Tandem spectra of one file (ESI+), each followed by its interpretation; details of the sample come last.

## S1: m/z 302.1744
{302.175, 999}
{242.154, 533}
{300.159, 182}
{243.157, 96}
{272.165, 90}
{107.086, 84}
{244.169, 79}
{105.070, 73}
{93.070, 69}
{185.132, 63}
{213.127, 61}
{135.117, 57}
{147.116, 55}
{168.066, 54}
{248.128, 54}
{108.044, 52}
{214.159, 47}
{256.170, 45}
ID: Ion formula C18H24NO3+; adduct and structure open. Confidence 1.00. tR 8.8 min.
Annotated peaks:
- 302.175 = precursor
- 272.165 = C17H22NO2+ (loss of CH2O)
- 256.170 = C17H22NO+ (loss of CH2O2)
- 248.128 = C14H18NO3+ (loss of C4H6)
- 244.169 = C16H22NO+ (loss of C2H2O2)
- 242.154 = C16H20NO+ (loss of C2H4O2)
- 214.159 = C15H20N+ (loss of C3H4O3)
- 213.127 = C15H17O+ (loss of C3H7NO2)
- 185.132 = C14H17+
- 168.066 = C8H10NO3+
- 147.116 = C11H15+
- 108.044 = C6H6NO+
- 107.086 = C8H11+
- 105.070 = C8H9+
- 93.070 = C7H9+

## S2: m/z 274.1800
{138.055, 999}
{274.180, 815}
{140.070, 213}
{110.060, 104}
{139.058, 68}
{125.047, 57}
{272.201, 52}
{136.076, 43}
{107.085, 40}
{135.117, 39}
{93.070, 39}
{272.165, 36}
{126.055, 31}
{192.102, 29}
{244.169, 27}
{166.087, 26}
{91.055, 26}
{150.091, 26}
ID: Best ion formula, uncertain: C17H24NO2+. Confidence 0.61. tR 9.0 min.
Annotated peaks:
- 274.180 = precursor
- 140.070 = C7H10NO2+
- 138.055 = C7H8NO2+
- 136.076 = C8H10NO+
- 110.060 = C6H8NO+

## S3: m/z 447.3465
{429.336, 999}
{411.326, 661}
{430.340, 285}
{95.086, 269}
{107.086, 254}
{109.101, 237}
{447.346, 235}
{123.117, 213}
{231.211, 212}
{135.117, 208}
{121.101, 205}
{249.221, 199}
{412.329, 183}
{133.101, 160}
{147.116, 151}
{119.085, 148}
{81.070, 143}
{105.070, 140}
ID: Ion formula C28H47O4+; adduct and structure open. Class: Steroids and steroid derivatives. Confidence 1.00. tR 9.1 min.
Annotated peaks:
- 447.346 = precursor
- 429.336 = C28H45O3+ (loss of H2O)
- 411.326 = C28H43O2+ (loss of 2 H2O)
- 249.221 = C17H29O+
- 231.211 = C17H27+
- 147.116 = C11H15+
- 133.101 = C10H13+
- 123.117 = C9H15+
- 119.085 = C9H11+
- 109.101 = C8H13+
- 107.086 = C8H11+
- 105.070 = C8H9+
- 95.086 = C7H11+
- 81.070 = C6H9+

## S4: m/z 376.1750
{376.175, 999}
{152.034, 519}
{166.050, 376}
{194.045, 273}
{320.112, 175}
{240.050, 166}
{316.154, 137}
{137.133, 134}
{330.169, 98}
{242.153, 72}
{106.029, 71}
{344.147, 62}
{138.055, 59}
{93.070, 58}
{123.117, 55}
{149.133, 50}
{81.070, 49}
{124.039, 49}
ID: Ion formula C20H26NO6+; adduct and structure open. Confidence 0.99. tR 9.1 min.
Annotated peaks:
- 376.175 = precursor
- 344.147 = C19H22NO5+ (loss of CH4O)
- 330.169 = C19H24NO4+ (loss of CH2O2)
- 320.112 = C16H18NO6+ (loss of C4H8)
- 316.154 = C18H22NO4+ (loss of C2H4O2)
- 242.153 = C16H20NO+
- 240.050 = C10H10NO6+
- 194.045 = C9H8NO4+
- 166.050 = C8H8NO3+
- 152.034 = C7H6NO3+
- 149.133 = C11H17+
- 138.055 = C7H8NO2+
- 137.133 = C10H17+
- 124.039 = C6H6NO2+
- 123.117 = C9H15+
- 106.029 = C6H4NO+
- 93.070 = C7H9+
- 81.070 = C6H9+

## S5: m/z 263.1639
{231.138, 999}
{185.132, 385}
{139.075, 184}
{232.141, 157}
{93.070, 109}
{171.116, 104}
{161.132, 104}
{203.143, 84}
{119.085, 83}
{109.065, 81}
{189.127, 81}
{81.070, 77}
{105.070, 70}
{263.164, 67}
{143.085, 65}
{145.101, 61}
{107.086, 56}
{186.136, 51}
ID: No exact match. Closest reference: parthenolide, C=C1C(=O)OC2C1CCC(C)=CCCC1(C)OC21 ([M+H]+ 249.1485), shifted by +14.0157 (+CH2). Formula C16H22O3, [M+H]+. The link is tentative. tR 9.3 min.
Annotated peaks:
- 263.164 = precursor
- 231.138 = C15H19O2+ (loss of CH4O)
- 203.143 = C14H19O+ (loss of C2H4O2)
- 189.127 = C13H17O+ (loss of C3H6O2)
- 185.132 = C14H17+ (loss of C2H6O3)
- 171.116 = C13H15+ (loss of C3H8O3)
- 161.132 = C12H17+
- 145.101 = C11H13+
- 143.085 = C11H11+
- 119.085 = C9H11+
- 109.065 = C7H9O+
- 107.086 = C8H11+
- 105.070 = C8H9+
- 93.070 = C7H9+
- 81.070 = C6H9+

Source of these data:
Source: Dysidea (sponge)
Sample: extract: dichloromethane-methanol (1:1); material: frozen sponge tissue; setting: Solomon Islands; method: C18 reversed phase, positive ESI, Bruker ImpactII Qq-TOF
Data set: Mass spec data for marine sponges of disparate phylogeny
Keywords: Marine sponge, Natural products
